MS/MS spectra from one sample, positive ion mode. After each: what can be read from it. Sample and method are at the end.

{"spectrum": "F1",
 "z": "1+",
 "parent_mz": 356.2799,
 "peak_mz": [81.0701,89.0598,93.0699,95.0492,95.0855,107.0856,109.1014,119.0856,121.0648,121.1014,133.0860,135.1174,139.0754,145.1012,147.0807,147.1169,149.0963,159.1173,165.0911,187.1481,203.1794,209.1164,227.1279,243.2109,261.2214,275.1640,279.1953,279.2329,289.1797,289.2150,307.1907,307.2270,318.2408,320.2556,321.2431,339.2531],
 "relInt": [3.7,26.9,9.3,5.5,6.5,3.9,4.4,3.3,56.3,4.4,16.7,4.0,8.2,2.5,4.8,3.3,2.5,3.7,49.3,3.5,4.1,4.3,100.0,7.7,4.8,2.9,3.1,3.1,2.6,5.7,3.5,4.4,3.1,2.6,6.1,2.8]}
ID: Ion C20H38NO4+, likely [M+NH4]+ of C20H34O4; structure open. Likely class: Benzene and substituted derivatives. Retention time: 6.0 min.
Ranked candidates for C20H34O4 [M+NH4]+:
  49% CC(C)(C)CC(C)(C)c1ccc(OCCOCCOCCO)cc1
  51% something else
Peak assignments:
  93.0699 C7H9+
  95.0492 C6H7O+
  95.0855 C7H11+
  109.1014 C8H13+
  121.0648 C8H9O+
  121.1014 C9H13+
  139.0754 C8H11O2+
  147.0807 C10H11O+
  165.0911 C10H13O2+
  227.1279 C12H19O4+
  243.2109 C18H27+
  261.2214 C18H29O+ (C2H9NO3 lost)
  307.2270 C19H31O3+ (CH7NO lost)
  321.2431 C20H33O3+ (H2O + NH3 lost)

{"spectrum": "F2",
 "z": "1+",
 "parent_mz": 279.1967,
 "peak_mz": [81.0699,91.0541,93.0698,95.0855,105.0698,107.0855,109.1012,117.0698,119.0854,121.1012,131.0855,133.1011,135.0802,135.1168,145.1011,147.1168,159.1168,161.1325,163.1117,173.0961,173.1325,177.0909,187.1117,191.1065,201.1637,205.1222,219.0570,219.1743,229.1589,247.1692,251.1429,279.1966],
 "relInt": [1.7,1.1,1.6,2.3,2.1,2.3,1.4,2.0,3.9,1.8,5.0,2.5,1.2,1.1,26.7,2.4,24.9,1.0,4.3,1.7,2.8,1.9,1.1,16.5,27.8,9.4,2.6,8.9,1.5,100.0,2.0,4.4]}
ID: Ion formula C17H27O3+; adduct and structure open. Retention time: 6.0 min.
Peak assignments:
  131.0855 C10H11+
  145.1011 C11H13+
  159.1168 C12H15+
  163.1117 C11H15O+
  191.1065 C12H15O2+ (C5H12O lost)
  201.1637 C15H21+ (C2H6O3 lost)
  205.1222 C13H17O2+ (C4H10O lost)
  219.1743 C15H23O+ (C2H4O2 lost)
  247.1692 C16H23O2+ (CH4O lost)
  279.1966 C17H27O3+ precursor

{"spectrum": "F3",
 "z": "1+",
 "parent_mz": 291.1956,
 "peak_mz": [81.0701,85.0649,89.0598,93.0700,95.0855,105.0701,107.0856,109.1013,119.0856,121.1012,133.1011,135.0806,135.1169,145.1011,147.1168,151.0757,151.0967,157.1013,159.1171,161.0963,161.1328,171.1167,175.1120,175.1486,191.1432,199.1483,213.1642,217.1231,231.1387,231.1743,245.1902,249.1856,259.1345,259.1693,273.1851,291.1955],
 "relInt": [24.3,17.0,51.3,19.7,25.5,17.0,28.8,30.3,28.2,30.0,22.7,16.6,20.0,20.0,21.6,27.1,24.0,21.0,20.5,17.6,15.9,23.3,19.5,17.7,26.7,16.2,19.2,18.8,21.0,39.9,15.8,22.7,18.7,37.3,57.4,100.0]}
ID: Ion C18H27O3+, likely [M+H]+ of C18H26O3; structure open. Retention time: 5.9 min.
Peak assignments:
  81.0701 C6H9+
  85.0649 C5H9O+
  93.0700 C7H9+
  95.0855 C7H11+
  105.0701 C8H9+
  107.0856 C8H11+
  109.1013 C8H13+
  119.0856 C9H11+
  121.1012 C9H13+
  133.1011 C10H13+
  135.0806 C9H11O+
  135.1169 C10H15+
  145.1011 C11H13+
  147.1168 C11H15+
  151.0757 C9H11O2+
  157.1013 C12H13+
  159.1171 C12H15+
  161.0963 C11H13O+
  161.1328 C12H17+
  171.1167 C13H15+
  175.1120 C12H15O+
  175.1486 C13H19+
  191.1432 C13H19O+
  199.1483 C15H19+ (C3H8O3 lost)
  213.1642 C16H21+ (C2H6O3 lost)
  217.1231 C14H17O2+ (C4H10O lost)
  231.1387 C15H19O2+ (C3H8O lost)
  231.1743 C16H23O+ (C2H4O2 lost)
  245.1902 C17H25O+ (CH2O2 lost)
  249.1856 C16H25O2+ (C2H2O lost)
  259.1693 C17H23O2+ (CH4O lost)
  273.1851 C18H25O2+ (H2O lost)
  291.1955 C18H27O3+ precursor

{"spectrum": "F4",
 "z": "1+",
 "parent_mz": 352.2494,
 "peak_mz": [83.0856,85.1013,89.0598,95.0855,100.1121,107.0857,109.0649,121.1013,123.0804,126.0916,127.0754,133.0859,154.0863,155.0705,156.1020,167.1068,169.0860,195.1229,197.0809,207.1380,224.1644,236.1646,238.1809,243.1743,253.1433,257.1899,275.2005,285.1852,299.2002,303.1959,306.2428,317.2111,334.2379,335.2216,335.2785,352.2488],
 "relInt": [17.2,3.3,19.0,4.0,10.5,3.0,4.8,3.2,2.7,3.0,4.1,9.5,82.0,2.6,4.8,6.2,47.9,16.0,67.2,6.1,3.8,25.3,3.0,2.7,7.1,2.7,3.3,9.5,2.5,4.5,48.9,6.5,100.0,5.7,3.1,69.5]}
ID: Ion formula C20H34NO4+; adduct and structure open. Retention time: 6.0 min.
Peak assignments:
  83.0856 C6H11+
  100.1121 C6H14N+
  109.0649 C7H9O+
  127.0754 C7H11O2+
  154.0863 C8H12NO2+
  156.1020 C8H14NO2+
  167.1068 C10H15O2+
  169.0860 C9H13O3+
  197.0809 C10H13O4+
  207.1380 C13H19O2+
  236.1646 C14H22NO2+
  253.1433 C14H21O4+ (C6H13N lost)
  285.1852 C19H25O2+ (CH9NO2 lost)
  303.1959 C19H27O3+ (CH7NO lost)
  306.2428 C19H32NO2+ (CH2O2 lost)
  317.2111 C20H29O3+ (H2O + NH3 lost)
  334.2379 C20H32NO3+ (H2O lost)
  335.2216 C20H31O4+ (NH3 lost)
  352.2488 C20H34NO4+ precursor

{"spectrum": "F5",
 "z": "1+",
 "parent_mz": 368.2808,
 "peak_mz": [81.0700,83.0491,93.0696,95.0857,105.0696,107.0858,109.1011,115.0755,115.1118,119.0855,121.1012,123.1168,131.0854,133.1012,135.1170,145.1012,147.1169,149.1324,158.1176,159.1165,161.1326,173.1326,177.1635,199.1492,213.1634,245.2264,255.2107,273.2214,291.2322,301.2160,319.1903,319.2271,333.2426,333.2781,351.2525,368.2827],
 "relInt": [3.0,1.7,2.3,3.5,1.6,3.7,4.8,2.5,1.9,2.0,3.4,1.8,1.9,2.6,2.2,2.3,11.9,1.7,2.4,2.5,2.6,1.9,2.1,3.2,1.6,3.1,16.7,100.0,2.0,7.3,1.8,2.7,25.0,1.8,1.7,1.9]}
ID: Ion C21H38NO4+, likely [M+NH4]+ of C21H34O4; structure open. Likely class: Prenol lipids. Retention time: 6.0 min.
Peak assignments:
  109.1011 C8H13+
  147.1169 C11H15+
  255.2107 C19H27+
  273.2214 C19H29O+ (C2H9NO3 lost)
  301.2160 C20H29O2+ (CH9NO2 lost)
  333.2426 C21H33O3+ (H2O + NH3 lost)
  368.2827 C21H38NO4+ precursor

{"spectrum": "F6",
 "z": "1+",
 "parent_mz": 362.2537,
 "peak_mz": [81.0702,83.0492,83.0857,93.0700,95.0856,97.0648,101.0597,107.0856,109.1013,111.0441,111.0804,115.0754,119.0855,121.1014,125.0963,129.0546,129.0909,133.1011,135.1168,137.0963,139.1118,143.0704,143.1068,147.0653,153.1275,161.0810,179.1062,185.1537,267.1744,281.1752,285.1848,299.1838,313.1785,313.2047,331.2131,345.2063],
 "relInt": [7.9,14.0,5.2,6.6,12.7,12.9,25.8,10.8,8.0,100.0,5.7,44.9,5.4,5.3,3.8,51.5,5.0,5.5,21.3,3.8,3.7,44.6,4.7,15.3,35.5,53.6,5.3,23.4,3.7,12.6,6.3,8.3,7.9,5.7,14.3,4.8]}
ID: Ion C18H36NO6+, likely [M+NH4]+ of C18H32O6; structure open. Likely class: Fatty Acyls. Retention time: 6.0 min.
Peak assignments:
  81.0702 C6H9+
  83.0492 C5H7O+
  83.0857 C6H11+
  93.0700 C7H9+
  95.0856 C7H11+
  97.0648 C6H9O+
  101.0597 C5H9O2+
  107.0856 C8H11+
  109.1013 C8H13+
  111.0441 C6H7O2+
  111.0804 C7H11O+
  115.0754 C6H11O2+
  119.0855 C9H11+
  121.1014 C9H13+
  129.0546 C6H9O3+
  129.0909 C7H13O2+
  133.1011 C10H13+
  135.1168 C10H15+
  143.0704 C7H11O3+
  143.1068 C8H15O2+
  147.0653 C6H11O4+
  153.1275 C10H17O+
  161.0810 C7H13O4+
  179.1062 C11H15O2+
  185.1537 C11H21O2+
  281.1752 C16H25O4+ (C2H11NO2 lost)

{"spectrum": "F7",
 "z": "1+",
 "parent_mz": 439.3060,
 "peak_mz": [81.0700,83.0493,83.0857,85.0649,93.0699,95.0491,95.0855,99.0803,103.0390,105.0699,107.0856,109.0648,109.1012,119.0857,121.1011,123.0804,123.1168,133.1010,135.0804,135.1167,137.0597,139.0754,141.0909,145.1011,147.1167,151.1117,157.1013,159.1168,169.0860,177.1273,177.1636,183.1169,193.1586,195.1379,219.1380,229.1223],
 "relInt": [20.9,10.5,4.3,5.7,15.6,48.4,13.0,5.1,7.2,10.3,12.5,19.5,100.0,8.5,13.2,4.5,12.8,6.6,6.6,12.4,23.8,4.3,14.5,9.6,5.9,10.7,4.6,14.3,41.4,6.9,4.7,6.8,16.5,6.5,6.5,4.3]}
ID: Ion C25H43O6+, likely [M+H]+ of C25H42O6; structure open. Retention time: 5.9 min.
Peak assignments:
  81.0700 C6H9+
  83.0493 C5H7O+
  83.0857 C6H11+
  85.0649 C5H9O+
  93.0699 C7H9+
  95.0491 C6H7O+
  95.0855 C7H11+
  99.0803 C6H11O+
  103.0390 C4H7O3+
  105.0699 C8H9+
  107.0856 C8H11+
  109.0648 C7H9O+
  109.1012 C8H13+
  119.0857 C9H11+
  121.1011 C9H13+
  123.0804 C8H11O+
  123.1168 C9H15+
  133.1010 C10H13+
  135.0804 C9H11O+
  135.1167 C10H15+
  137.0597 C8H9O2+
  139.0754 C8H11O2+
  141.0909 C8H13O2+
  145.1011 C11H13+
  147.1167 C11H15+
  151.1117 C10H15O+
  157.1013 C12H13+
  159.1168 C12H15+
  169.0860 C9H13O3+
  177.1273 C12H17O+
  177.1636 C13H21+
  183.1169 C14H15+
  193.1586 C13H21O+
  195.1379 C12H19O2+
  219.1380 C14H19O2+
  229.1223 C15H17O2+

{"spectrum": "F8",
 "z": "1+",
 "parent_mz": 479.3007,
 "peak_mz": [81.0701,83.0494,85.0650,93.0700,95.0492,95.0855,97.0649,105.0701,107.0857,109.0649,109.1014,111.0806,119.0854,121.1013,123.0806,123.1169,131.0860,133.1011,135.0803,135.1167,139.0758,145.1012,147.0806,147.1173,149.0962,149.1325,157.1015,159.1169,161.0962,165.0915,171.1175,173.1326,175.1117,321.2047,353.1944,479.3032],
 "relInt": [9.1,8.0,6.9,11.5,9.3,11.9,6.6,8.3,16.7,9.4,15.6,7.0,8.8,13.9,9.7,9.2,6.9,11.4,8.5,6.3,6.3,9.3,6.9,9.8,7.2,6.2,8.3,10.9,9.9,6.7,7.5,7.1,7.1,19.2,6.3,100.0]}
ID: Precursor ion composition C27H43O7+; no structure assigned. Retention time: 6.0 min.
Peak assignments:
  81.0701 C6H9+
  83.0494 C5H7O+
  85.0650 C5H9O+
  93.0700 C7H9+
  95.0492 C6H7O+
  95.0855 C7H11+
  97.0649 C6H9O+
  105.0701 C8H9+
  107.0857 C8H11+
  109.0649 C7H9O+
  109.1014 C8H13+
  111.0806 C7H11O+
  119.0854 C9H11+
  121.1013 C9H13+
  123.0806 C8H11O+
  123.1169 C9H15+
  131.0860 C10H11+
  133.1011 C10H13+
  135.0803 C9H11O+
  135.1167 C10H15+
  139.0758 C8H11O2+
  145.1012 C11H13+
  147.0806 C10H11O+
  147.1173 C11H15+
  149.0962 C10H13O+
  149.1325 C11H17+
  157.1015 C12H13+
  159.1169 C12H15+
  161.0962 C11H13O+
  165.0915 C10H13O2+
  171.1175 C13H15+
  173.1326 C13H17+
  175.1117 C12H15O+
  321.2047 C19H29O4+
  479.3032 C27H43O7+ precursor

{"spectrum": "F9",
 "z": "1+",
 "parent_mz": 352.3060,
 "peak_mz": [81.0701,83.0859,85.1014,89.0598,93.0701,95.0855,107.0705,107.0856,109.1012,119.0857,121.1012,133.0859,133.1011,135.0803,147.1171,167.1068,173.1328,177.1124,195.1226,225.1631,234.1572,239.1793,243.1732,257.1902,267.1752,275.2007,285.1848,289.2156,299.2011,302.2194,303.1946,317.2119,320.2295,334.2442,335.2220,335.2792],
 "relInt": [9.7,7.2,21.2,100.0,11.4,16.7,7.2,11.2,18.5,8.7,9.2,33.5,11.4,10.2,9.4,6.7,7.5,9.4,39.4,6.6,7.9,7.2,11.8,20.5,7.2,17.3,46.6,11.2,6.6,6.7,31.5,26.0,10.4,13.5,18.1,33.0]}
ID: Ion C18H42NO5+, likely [M+NH4]+ of C18H38O5; structure open. Likely class: Organooxygen compounds. Retention time: 6.0 min.
Ranked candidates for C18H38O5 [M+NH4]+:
  18% 2-[2-[2-(2-decoxyethoxy)ethoxy]ethoxy]ethanol, CCCCCCCCCCOCCOCCOCCOCCO
  82% something else
Peak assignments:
  81.0701 C6H9+
  83.0859 C6H11+
  85.1014 C6H13+
  93.0701 C7H9+
  95.0855 C7H11+
  107.0705 C4H11O3+
  107.0856 C8H11+
  109.1012 C8H13+
  119.0857 C9H11+
  121.1012 C9H13+
  133.1011 C10H13+
  135.0803 C9H11O+
  147.1171 C11H15+
  167.1068 C10H15O2+
  173.1328 C13H17+
  195.1226 C8H19O5+
  335.2792 C18H39O5+ (NH3 lost)

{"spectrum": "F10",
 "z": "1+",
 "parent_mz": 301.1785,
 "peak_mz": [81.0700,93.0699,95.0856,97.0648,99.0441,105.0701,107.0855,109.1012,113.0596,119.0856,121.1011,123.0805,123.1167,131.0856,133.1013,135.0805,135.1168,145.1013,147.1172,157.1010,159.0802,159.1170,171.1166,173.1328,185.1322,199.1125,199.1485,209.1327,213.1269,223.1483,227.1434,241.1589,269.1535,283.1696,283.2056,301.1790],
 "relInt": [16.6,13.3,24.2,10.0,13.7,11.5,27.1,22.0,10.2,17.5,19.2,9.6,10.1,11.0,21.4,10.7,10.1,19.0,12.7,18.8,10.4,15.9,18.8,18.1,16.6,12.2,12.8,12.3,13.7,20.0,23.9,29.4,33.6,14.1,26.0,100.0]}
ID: Ion formula C19H25O3+; adduct and structure open. Retention time: 6.0 min.
Peak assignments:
  81.0700 C6H9+
  93.0699 C7H9+
  95.0856 C7H11+
  97.0648 C6H9O+
  99.0441 C5H7O2+
  105.0701 C8H9+
  107.0855 C8H11+
  109.1012 C8H13+
  113.0596 C6H9O2+
  119.0856 C9H11+
  121.1011 C9H13+
  123.0805 C8H11O+
  123.1167 C9H15+
  131.0856 C10H11+
  133.1013 C10H13+
  135.0805 C9H11O+
  135.1168 C10H15+
  145.1013 C11H13+
  147.1172 C11H15+
  157.1010 C12H13+
  159.0802 C11H11O+
  159.1170 C12H15+
  171.1166 C13H15+
  173.1328 C13H17+
  185.1322 C14H17+
  199.1125 C14H15O+
  199.1485 C15H19+
  209.1327 C16H17+ (C3H8O3 lost)
  213.1269 C15H17O+ (C4H8O2 lost)
  223.1483 C17H19+ (C2H6O3 lost)
  227.1434 C16H19O+ (C3H6O2 lost)
  241.1589 C17H21O+ (C2H4O2 lost)
  269.1535 C18H21O2+ (CH4O lost)
  283.1696 C19H23O2+ (H2O lost)
  301.1790 C19H25O3+ precursor

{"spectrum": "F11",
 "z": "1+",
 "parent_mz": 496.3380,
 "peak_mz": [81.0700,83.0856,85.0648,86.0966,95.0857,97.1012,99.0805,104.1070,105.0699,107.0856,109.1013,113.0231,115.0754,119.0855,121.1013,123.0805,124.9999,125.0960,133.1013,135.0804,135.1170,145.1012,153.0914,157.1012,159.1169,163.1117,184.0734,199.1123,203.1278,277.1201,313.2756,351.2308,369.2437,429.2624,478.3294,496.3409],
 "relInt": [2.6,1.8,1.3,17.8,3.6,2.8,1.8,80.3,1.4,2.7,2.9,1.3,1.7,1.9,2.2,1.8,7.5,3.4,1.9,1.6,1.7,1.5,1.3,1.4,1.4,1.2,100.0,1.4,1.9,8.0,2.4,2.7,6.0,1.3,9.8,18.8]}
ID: Fragments are those of a lysophosphatidylcholine. Mass fits LPC 16:0, C24H50NO7P, as [M+H]+. Retention time: 6.0 min.
Peak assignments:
  86.0966 C5H12N+
  104.1070 C5H14NO+
  124.9999 C2H6O4P+
  184.0734 C5H15NO4P+
  478.3294 C24H49NO6P+ (H2O lost)
  496.3409 C24H51NO7P+ precursor

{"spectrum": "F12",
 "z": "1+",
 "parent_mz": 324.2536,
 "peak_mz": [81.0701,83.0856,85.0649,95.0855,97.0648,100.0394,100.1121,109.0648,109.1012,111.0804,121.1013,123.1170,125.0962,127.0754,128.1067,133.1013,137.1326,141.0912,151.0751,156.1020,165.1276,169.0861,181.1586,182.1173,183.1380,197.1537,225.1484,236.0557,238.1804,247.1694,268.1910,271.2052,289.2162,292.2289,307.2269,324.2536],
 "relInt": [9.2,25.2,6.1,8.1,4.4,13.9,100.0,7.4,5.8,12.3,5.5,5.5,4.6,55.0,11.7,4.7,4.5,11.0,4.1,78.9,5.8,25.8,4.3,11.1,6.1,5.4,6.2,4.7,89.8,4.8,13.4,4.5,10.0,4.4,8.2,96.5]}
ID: Ion C19H34NO3+, likely [M+H]+ of C19H33NO3; structure open. Retention time: 6.0 min.
Peak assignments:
  81.0701 C6H9+
  83.0856 C6H11+
  85.0649 C5H9O+
  95.0855 C7H11+
  97.0648 C6H9O+
  100.0394 C4H6NO2+
  100.1121 C6H14N+
  109.0648 C7H9O+
  109.1012 C8H13+
  111.0804 C7H11O+
  121.1013 C9H13+
  123.1170 C9H15+
  125.0962 C8H13O+
  127.0754 C7H11O2+
  128.1067 C7H14NO+
  133.1013 C10H13+
  137.1326 C10H17+
  141.0912 C8H13O2+
  151.0751 C9H11O2+
  156.1020 C8H14NO2+
  165.1276 C11H17O+
  169.0861 C9H13O3+
  181.1586 C12H21O+
  182.1173 C10H16NO2+
  183.1380 C11H19O2+
  197.1537 C12H21O2+
  225.1484 C13H21O3+ (C6H13N lost)
  238.1804 C14H24NO2+ (C5H10O lost)
  247.1694 C16H23O2+ (C3H11NO lost)
  268.1910 C15H26NO3+ (C4H8 lost)
  271.2052 C19H27O+ (2 H2O + NH3 lost)
  289.2162 C19H29O2+ (H2O + NH3 lost)
  307.2269 C19H31O3+ (NH3 lost)
  324.2536 C19H34NO3+ precursor

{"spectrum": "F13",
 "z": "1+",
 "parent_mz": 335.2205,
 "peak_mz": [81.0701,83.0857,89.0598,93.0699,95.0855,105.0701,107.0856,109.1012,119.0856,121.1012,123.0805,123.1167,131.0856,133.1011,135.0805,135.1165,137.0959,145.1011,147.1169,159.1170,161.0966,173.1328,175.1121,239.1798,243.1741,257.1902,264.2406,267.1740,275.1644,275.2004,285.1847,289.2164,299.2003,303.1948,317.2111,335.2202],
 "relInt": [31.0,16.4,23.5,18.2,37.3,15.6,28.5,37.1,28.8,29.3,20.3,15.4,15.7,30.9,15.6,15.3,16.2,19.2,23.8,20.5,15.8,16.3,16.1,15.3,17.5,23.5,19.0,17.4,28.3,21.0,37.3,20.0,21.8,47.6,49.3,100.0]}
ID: Ion formula C20H31O4+; adduct and structure open. Retention time: 6.0 min.
Peak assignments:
  81.0701 C6H9+
  83.0857 C6H11+
  93.0699 C7H9+
  95.0855 C7H11+
  105.0701 C8H9+
  107.0856 C8H11+
  109.1012 C8H13+
  119.0856 C9H11+
  121.1012 C9H13+
  123.0805 C8H11O+
  123.1167 C9H15+
  131.0856 C10H11+
  133.1011 C10H13+
  135.0805 C9H11O+
  135.1165 C10H15+
  137.0959 C9H13O+
  145.1011 C11H13+
  147.1169 C11H15+
  159.1170 C12H15+
  161.0966 C11H13O+
  173.1328 C13H17+
  175.1121 C12H15O+
  239.1798 C18H23+ (C2H8O4 lost)
  243.1741 C17H23O+ (C3H8O3 lost)
  257.1902 C18H25O+ (C2H6O3 lost)
  267.1740 C19H23O+ (CH8O3 lost)
  275.1644 C17H23O3+ (C3H8O lost)
  275.2004 C18H27O2+ (C2H4O2 lost)
  285.1847 C19H25O2+ (CH6O2 lost)
  289.2164 C19H29O2+ (CH2O2 lost)
  299.2003 C20H27O2+ (2 H2O lost)
  303.1948 C19H27O3+ (CH4O lost)
  317.2111 C20H29O3+ (H2O lost)
  335.2202 C20H31O4+ precursor

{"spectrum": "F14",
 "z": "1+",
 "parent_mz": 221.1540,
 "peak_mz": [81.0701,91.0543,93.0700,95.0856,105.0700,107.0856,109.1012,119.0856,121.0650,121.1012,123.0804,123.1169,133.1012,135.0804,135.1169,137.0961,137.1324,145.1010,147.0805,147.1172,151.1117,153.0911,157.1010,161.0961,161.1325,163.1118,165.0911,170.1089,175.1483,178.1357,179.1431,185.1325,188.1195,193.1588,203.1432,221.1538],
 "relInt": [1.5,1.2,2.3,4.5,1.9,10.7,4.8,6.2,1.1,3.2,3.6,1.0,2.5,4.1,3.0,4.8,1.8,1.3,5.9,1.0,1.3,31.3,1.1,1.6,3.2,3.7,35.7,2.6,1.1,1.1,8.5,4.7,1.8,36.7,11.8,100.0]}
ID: Ion formula C14H21O2+; adduct and structure open. Retention time: 6.0 min.
Peak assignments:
  81.0701 C6H9+
  93.0700 C7H9+
  95.0856 C7H11+
  105.0700 C8H9+
  107.0856 C8H11+
  109.1012 C8H13+
  119.0856 C9H11+
  121.1012 C9H13+
  123.0804 C8H11O+ (C6H10O lost)
  133.1012 C10H13+ (C4H8O2 lost)
  135.0804 C9H11O+ (C5H10O lost)
  135.1169 C10H15+ (C4H6O2 lost)
  137.0961 C9H13O+ (C5H8O lost)
  137.1324 C10H17+ (C4H4O2 lost)
  147.0805 C10H11O+ (C4H10O lost)
  153.0911 C9H13O2+ (C5H8 lost)
  161.0961 C11H13O+ (C3H8O lost)
  161.1325 C12H17+ (C2H4O2 lost)
  163.1118 C11H15O+ (C3H6O lost)
  165.0911 C10H13O2+ (C4H8 lost)
  179.1431 C12H19O+ (C2H2O lost)
  185.1325 C14H17+ (2 H2O lost)
  193.1588 C13H21O+ (CO lost)
  203.1432 C14H19O+ (H2O lost)
  221.1538 C14H21O2+ precursor

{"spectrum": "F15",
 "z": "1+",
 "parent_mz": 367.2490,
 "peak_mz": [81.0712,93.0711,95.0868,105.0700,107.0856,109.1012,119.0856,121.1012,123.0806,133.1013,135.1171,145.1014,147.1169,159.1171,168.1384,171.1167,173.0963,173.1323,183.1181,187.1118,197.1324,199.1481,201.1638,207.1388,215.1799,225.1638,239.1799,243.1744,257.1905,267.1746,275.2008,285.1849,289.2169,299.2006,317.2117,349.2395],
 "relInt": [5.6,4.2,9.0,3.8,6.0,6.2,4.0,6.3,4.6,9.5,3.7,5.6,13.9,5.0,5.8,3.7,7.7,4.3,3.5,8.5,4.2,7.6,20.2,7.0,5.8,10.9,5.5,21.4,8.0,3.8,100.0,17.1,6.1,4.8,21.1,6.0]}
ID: Ion C21H35O5+, likely [M+H]+ of C21H34O5; structure open. Retention time: 6.0 min.
Peak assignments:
  107.0856 C8H11+
  109.1012 C8H13+
  121.1012 C9H13+
  123.0806 C8H11O+
  133.1013 C10H13+
  145.1014 C11H13+
  147.1169 C11H15+
  159.1171 C12H15+
  173.0963 C12H13O+
  173.1323 C13H17+
  187.1118 C13H15O+
  197.1324 C15H17+
  199.1481 C15H19+
  201.1638 C15H21+
  207.1388 C13H19O2+
  215.1799 C16H23+
  239.1799 C18H23+
  257.1905 C18H25O+
  275.2008 C18H27O2+ (C3H8O3 lost)
  285.1849 C19H25O2+ (C2H10O3 lost)
  289.2169 C19H29O2+ (C2H6O3 lost)
  299.2006 C20H27O2+ (CH8O3 lost)
  317.2117 C20H29O3+ (CH6O2 lost)

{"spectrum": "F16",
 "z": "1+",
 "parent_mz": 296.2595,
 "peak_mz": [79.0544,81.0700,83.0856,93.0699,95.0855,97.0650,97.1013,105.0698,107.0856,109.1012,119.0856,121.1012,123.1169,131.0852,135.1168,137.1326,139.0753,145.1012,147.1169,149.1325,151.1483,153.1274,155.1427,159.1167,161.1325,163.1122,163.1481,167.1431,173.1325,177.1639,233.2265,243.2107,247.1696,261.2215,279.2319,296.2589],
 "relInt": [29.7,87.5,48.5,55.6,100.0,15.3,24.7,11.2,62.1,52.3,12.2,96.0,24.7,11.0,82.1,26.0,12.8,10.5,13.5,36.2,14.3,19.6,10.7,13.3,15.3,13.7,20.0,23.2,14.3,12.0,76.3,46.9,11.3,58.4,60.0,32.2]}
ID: Ion formula C18H34NO2+; adduct and structure open. Retention time: 6.0 min.
Peak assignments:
  79.0544 C6H7+
  81.0700 C6H9+
  83.0856 C6H11+
  93.0699 C7H9+
  95.0855 C7H11+
  97.0650 C6H9O+
  97.1013 C7H13+
  105.0698 C8H9+
  107.0856 C8H11+
  109.1012 C8H13+
  119.0856 C9H11+
  121.1012 C9H13+
  123.1169 C9H15+
  131.0852 C10H11+
  135.1168 C10H15+
  137.1326 C10H17+
  139.0753 C8H11O2+
  145.1012 C11H13+
  147.1169 C11H15+
  149.1325 C11H17+
  151.1483 C11H19+
  153.1274 C10H17O+
  155.1427 C10H19O+
  159.1167 C12H15+
  161.1325 C12H17+
  163.1481 C12H19+
  167.1431 C11H19O+
  177.1639 C13H21+
  233.2265 C17H29+ (CH5NO2 lost)
  243.2107 C18H27+ (2 H2O + NH3 lost)
  261.2215 C18H29O+ (H2O + NH3 lost)
  279.2319 C18H31O2+ (NH3 lost)
  296.2589 C18H34NO2+ precursor

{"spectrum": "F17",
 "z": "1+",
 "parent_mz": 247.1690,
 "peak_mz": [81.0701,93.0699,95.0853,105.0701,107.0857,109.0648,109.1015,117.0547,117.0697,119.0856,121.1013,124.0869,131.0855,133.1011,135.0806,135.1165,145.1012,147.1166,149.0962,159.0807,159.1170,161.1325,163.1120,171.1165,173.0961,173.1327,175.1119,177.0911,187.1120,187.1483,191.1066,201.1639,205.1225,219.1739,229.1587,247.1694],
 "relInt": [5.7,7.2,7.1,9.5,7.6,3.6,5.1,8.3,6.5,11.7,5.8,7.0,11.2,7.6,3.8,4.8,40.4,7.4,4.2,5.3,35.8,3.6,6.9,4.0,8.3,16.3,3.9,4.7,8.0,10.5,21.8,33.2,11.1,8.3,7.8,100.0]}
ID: Ion formula C16H23O2+; adduct and structure open. Retention time: 6.0 min.
Peak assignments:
  81.0701 C6H9+
  93.0699 C7H9+
  95.0853 C7H11+
  105.0701 C8H9+
  107.0857 C8H11+
  109.0648 C7H9O+
  109.1015 C8H13+
  117.0697 C9H9+
  119.0856 C9H11+
  121.1013 C9H13+
  131.0855 C10H11+
  133.1011 C10H13+
  135.0806 C9H11O+
  135.1165 C10H15+
  145.1012 C11H13+
  147.1166 C11H15+
  149.0962 C10H13O+ (C6H10O lost)
  159.0807 C11H11O+ (C5H12O lost)
  159.1170 C12H15+ (C4H8O2 lost)
  161.1325 C12H17+ (C4H6O2 lost)
  163.1120 C11H15O+ (C5H8O lost)
  171.1165 C13H15+ (C3H8O2 lost)
  173.0961 C12H13O+ (C4H10O lost)
  173.1327 C13H17+ (C3H6O2 lost)
  175.1119 C12H15O+ (C4H8O lost)
  177.0911 C11H13O2+ (C5H10 lost)
  187.1120 C13H15O+ (C3H8O lost)
  187.1483 C14H19+ (C2H4O2 lost)
  191.1066 C12H15O2+ (C4H8 lost)
  201.1639 C15H21+ (CH2O2 lost)
  205.1225 C13H17O2+ (C3H6 lost)
  219.1739 C15H23O+ (CO lost)
  229.1587 C16H21O+ (H2O lost)
  247.1694 C16H23O2+ precursor

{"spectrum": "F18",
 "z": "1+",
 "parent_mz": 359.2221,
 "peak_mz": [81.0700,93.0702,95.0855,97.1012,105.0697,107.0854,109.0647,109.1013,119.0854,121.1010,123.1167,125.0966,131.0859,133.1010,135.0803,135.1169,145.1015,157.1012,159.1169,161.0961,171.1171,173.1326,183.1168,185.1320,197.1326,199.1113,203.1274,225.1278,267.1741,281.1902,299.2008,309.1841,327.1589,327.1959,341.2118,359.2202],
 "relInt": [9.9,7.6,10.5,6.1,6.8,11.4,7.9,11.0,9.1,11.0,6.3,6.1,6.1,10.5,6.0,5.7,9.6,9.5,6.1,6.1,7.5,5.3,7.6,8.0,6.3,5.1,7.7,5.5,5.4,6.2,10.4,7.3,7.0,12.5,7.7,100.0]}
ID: Ion formula C22H31O4+; adduct and structure open. Retention time: 5.9 min.
Peak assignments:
  81.0700 C6H9+
  93.0702 C7H9+
  95.0855 C7H11+
  97.1012 C7H13+
  105.0697 C8H9+
  107.0854 C8H11+
  109.0647 C7H9O+
  109.1013 C8H13+
  119.0854 C9H11+
  121.1010 C9H13+
  123.1167 C9H15+
  125.0966 C8H13O+
  131.0859 C10H11+
  133.1010 C10H13+
  135.0803 C9H11O+
  135.1169 C10H15+
  145.1015 C11H13+
  157.1012 C12H13+
  159.1169 C12H15+
  161.0961 C11H13O+
  171.1171 C13H15+
  173.1326 C13H17+
  183.1168 C14H15+
  185.1320 C14H17+
  197.1326 C15H17+
  199.1113 C14H15O+
  203.1274 C10H19O4+
  225.1278 C16H17O+
  267.1741 C19H23O+ (C3H8O3 lost)
  281.1902 C20H25O+ (C2H6O3 lost)
  299.2008 C20H27O2+ (C2H4O2 lost)
  309.1841 C21H25O2+ (CH6O2 lost)
  327.1959 C21H27O3+ (CH4O lost)
  341.2118 C22H29O3+ (H2O lost)
  359.2202 C22H31O4+ precursor

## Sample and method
Source given for the study: environmental samples
MS platform: Q Exactive
Study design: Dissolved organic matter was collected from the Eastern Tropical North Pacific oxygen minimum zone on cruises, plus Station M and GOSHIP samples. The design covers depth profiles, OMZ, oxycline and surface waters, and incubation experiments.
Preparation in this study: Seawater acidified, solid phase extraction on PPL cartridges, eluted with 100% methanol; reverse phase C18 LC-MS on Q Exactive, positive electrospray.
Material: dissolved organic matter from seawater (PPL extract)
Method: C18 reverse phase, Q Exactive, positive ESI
Extract: solid phase extraction (PPL), methanol
Title: Lab ETNP 2017 and 2018
Tags: DOM, marine metabolomes
